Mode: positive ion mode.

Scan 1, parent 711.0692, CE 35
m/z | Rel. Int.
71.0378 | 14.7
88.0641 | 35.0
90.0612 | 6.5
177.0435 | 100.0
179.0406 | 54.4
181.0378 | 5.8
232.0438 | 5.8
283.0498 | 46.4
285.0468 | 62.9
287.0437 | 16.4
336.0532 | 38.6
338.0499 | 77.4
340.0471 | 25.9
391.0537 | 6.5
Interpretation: No confident match or formula. Retention 10.6 min.

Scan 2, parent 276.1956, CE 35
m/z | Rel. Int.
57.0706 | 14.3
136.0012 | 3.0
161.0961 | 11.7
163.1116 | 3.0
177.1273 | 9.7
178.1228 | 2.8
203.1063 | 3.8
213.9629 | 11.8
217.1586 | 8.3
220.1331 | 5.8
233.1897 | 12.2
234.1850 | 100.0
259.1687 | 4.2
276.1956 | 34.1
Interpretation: The ion is C17H26NO2+. Confidence 0.93. Retention 10.7 min.
Assigned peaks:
- 276.1956: C17H26NO2+ precursor
- 234.1850: C15H24NO+ (C2H2O lost)
- 233.1897: C16H25O+ (HNCO lost)
- 220.1331: C13H18NO2+ (C4H8 lost)
- 217.1586: C15H21O+ (C2H5NO lost)
- 177.1273: C12H17O+ (C5H9NO lost)
- 161.0961: C11H13O+
- 57.0706: C4H9+
Chance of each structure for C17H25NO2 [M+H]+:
- CC(C)(C)c1cc(C2CC(=O)N2)cc(C(C)(C)C)c1O (in silico) 0.10
- 3-(3,5-ditert-butyl-2-hydroxyphenyl)prop-2-enamide, CC(C)(C)c1cc(C=CC(N)=O)c(O)c(C(C)(C)C)c1 0.03
- something else 0.87

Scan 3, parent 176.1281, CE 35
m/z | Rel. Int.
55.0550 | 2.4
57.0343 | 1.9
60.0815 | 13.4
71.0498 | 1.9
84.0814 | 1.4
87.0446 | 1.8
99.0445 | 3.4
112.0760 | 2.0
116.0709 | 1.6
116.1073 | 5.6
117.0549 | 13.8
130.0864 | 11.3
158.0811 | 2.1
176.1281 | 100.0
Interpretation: The ion is C8H18NO3+. Confidence 1.00. Retention 10.7 min.
Assigned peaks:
- 176.1281: C8H18NO3+ precursor
- 130.0864: C6H12NO2+ (C2H6O lost)
- 117.0549: C5H9O3+ (C3H9N lost)
- 116.1073: C6H14NO+ (C2H4O2 lost)
- 116.0709: C5H10NO2+ (C3H8O lost)
- 112.0760: C6H10NO+ (C2H8O2 lost)
- 99.0445: C5H7O2+ (C3H11NO lost)
- 87.0446: C4H7O2+ (C4H11NO lost)
- 84.0814: C5H10N+ (C3H8O3 lost)
- 71.0498: C4H7O+
- 60.0815: C3H10N+
- 57.0343: C3H5O+
- 55.0550: C4H7+
Chance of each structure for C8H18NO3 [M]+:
- (4-carboxy-3-hydroxybutyl)-trimethylazanium, C[N+](C)(C)CCC(O)CC(=O)O 0.30
- something else 0.70

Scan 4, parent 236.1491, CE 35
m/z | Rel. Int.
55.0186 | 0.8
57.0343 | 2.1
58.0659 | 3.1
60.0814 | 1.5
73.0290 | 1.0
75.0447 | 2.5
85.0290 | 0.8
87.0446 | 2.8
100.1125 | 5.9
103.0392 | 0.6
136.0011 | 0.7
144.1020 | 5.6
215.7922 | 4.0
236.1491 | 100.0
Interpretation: The ion is C10H22NO5+. Confidence 0.96. Retention 10.7 min.
Assigned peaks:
- 236.1491: C10H22NO5+ precursor
- 144.1020: C7H14NO2+ (C3H8O3 lost)
- 103.0392: C4H7O3+
- 100.1125: C6H14N+
- 87.0446: C4H7O2+
- 85.0290: C4H5O2+
- 75.0447: C3H7O2+
- 73.0290: C3H5O2+
- 60.0814: C3H10N+
- 58.0659: C3H8N+
- 57.0343: C3H5O+
- 55.0186: C3H3O+
Chance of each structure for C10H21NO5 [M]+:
- C[N+](C)(C)C(CCOCC(O)CO)C(=O)[O-] 0.30
- something else 0.70

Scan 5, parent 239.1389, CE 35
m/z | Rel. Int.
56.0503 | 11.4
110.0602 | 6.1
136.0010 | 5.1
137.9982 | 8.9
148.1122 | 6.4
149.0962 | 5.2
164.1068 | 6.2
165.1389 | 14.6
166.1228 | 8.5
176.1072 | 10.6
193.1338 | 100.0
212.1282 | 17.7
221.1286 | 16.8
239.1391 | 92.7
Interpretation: The ion is C12H19N2O3+. Confidence 0.98. Retention 10.8 min.
Assigned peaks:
- 239.1391: C12H19N2O3+ precursor
- 221.1286: C12H17N2O2+ (H2O lost)
- 212.1282: C11H18NO3+ (HCN lost)
- 193.1338: C11H17N2O+ (CH2O2 lost)
- 176.1072: C11H14NO+ (CH5NO2 lost)
- 166.1228: C10H16NO+ (C2H3NO2 lost)
- 165.1389: C10H17N2+ (C2H2O3 lost)
- 164.1068: C10H14NO+ (C2H5NO2 lost)
- 149.0962: C10H13O+ (C2H6N2O2 lost)
- 148.1122: C10H14N+ (C2H5NO3 lost)
- 110.0602: C6H8NO+
- 56.0503: C3H6N+
Chance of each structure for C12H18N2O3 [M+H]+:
- O=C(O)C1C2CNCC(C2)C2CCCC(=O)N21 0.04
- 2-amino-6-(2-formyl-5-methylpyrrol-1-yl)hexanoic acid, Cc1ccc(C=O)n1CCCCC(N)C(=O)O (in silico) 0.04
- O=C(O)C1CC2(CN1)CC1(CCCC1)NC2=O 0.03
- something else 0.89

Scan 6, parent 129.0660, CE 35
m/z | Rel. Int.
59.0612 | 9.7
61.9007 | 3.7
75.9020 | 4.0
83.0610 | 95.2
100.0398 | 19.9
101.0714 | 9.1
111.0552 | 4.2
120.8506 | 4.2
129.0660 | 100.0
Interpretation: C5H9N2O2+; most likely C5H8N2O2 as [M+H]+. No structure assigned. Likely class: Carboxylic acids and derivatives. Confidence 0.84. Retention 10.8 min.
Assigned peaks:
- 129.0660: C5H9N2O2+ precursor
- 111.0552: C5H7N2O+ (H2O lost)
- 101.0714: C4H9N2O+ (CO lost)
- 100.0398: C4H6NO2+ (CH3N lost)
- 83.0610: C4H7N2+ (CH2O2 lost)
- 59.0612: C2H7N2+ (C3H2O2 lost)
Chance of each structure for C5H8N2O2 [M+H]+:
- 1,2,5,6-tetrahydropyrimidine-6-carboxylic acid, O=C(O)C1CC=NCN1 0.10
- 1,2,3,6-tetrahydropyrazine-2-carboxylic acid, O=C(O)C1CN=CCN1 0.08
- something else 0.82

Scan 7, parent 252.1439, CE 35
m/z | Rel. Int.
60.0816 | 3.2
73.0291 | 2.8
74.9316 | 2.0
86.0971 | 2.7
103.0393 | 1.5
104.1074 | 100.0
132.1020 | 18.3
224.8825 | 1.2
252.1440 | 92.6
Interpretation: Best ion formula, uncertain: C10H22NO6+. Confidence 0.80. Retention 10.8 min.
Assigned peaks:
- 252.1440: C10H22NO6+ precursor
- 132.1020: C6H14NO2+
- 104.1074: C5H14NO+

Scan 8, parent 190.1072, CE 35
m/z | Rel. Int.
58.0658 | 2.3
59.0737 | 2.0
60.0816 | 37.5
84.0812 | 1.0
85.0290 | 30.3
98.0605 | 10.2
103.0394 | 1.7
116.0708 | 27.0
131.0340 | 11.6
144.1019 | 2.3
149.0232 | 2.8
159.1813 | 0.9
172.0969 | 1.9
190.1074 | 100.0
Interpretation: The ion is C8H16NO4+. Confidence 0.99. Retention 10.8 min.
Assigned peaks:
- 190.1074: C8H16NO4+ precursor
- 172.0969: C8H14NO3+ (H2O lost)
- 144.1019: C7H14NO2+ (CH2O2 lost)
- 131.0340: C5H7O4+ (C3H9N lost)
- 116.0708: C5H10NO2+ (C3H6O2 lost)
- 103.0394: C4H7O3+ (C4H9NO lost)
- 98.0605: C5H8NO+ (C3H8O3 lost)
- 85.0290: C4H5O2+
- 60.0816: C3H10N+
- 58.0658: C3H8N+

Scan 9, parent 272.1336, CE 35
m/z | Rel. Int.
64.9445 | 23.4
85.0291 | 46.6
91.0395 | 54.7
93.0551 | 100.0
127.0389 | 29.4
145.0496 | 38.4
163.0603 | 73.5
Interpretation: C9H22NO8+; most likely C9H18O8 as [M+NH4]+. No structure assigned. Confidence 0.98. Retention 10.8 min.
Assigned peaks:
- 163.0603: C6H11O5+
- 145.0496: C6H9O4+
- 127.0389: C6H7O3+
- 93.0551: C3H9O3+
- 91.0395: C3H7O3+
- 85.0291: C4H5O2+
Chance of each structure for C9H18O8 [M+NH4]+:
- OCC(O)COC1OC(CO)C(O)C(O)C1O 0.41
- 2-(alpha-galactosyl)glycerol, OCC(CO)OC1OC(CO)C(O)C(O)C1O 0.33
- CC(CO)OOC1OC(CO)C(O)C(O)C1O 0.03
- something else 0.23

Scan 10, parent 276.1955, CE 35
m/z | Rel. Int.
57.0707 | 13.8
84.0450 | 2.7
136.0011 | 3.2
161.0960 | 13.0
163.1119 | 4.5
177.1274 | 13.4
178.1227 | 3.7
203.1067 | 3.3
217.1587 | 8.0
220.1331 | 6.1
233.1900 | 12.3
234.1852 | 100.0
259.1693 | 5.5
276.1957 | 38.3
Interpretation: The ion is C17H26NO2+. Confidence 0.93. Retention 10.9 min.
Assigned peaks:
- 276.1957: C17H26NO2+ precursor
- 259.1693: C17H23O2+ (NH3 lost)
- 234.1852: C15H24NO+ (C2H2O lost)
- 233.1900: C16H25O+ (HNCO lost)
- 220.1331: C13H18NO2+ (C4H8 lost)
- 217.1587: C15H21O+ (C2H5NO lost)
- 177.1274: C12H17O+ (C5H9NO lost)
- 163.1119: C11H15O+
- 161.0960: C11H13O+
- 57.0707: C4H9+
Chance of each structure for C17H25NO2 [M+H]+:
- CC(C)(C)c1cc(C2CC(=O)N2)cc(C(C)(C)C)c1O (in silico) 0.10
- 3-(3,5-ditert-butyl-2-hydroxyphenyl)prop-2-enamide, CC(C)(C)c1cc(C=CC(N)=O)c(O)c(C(C)(C)C)c1 0.03
- something else 0.87

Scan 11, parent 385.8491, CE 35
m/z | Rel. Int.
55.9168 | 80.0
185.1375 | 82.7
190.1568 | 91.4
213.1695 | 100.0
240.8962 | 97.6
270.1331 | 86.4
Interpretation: Not annotated. Retention 10.9 min.

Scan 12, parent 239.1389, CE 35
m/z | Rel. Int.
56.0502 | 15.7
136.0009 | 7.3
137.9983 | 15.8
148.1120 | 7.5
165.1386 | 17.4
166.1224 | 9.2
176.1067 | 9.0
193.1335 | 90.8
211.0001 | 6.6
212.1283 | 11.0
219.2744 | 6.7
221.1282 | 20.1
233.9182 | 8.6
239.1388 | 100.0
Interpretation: The ion is C12H19N2O3+. Confidence 0.97. Retention 10.9 min.
Assigned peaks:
- 239.1388: C12H19N2O3+ precursor
- 221.1282: C12H17N2O2+ (H2O lost)
- 212.1283: C11H18NO3+ (HCN lost)
- 193.1335: C11H17N2O+ (CH2O2 lost)
- 176.1067: C11H14NO+ (CH5NO2 lost)
- 166.1224: C10H16NO+ (C2H3NO2 lost)
- 165.1386: C10H17N2+ (C2H2O3 lost)
- 148.1120: C10H14N+ (C2H5NO3 lost)
- 56.0502: C3H6N+

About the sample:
Instrument: Q Exactive
Study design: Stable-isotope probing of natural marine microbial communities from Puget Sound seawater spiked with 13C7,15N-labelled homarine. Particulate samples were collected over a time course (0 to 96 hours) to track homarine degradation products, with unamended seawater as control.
This injection: method: HILIC positive mode DDA; setting: Puget Sound seawater, 8 m depth, summer; time: 12 hours; treatment: 13C7,15N-labelled homarine; dose: 90 nM; latitude and longitude as deposited: 48.15 N, 123.01 W; material: marine particulate matter on filter
Study: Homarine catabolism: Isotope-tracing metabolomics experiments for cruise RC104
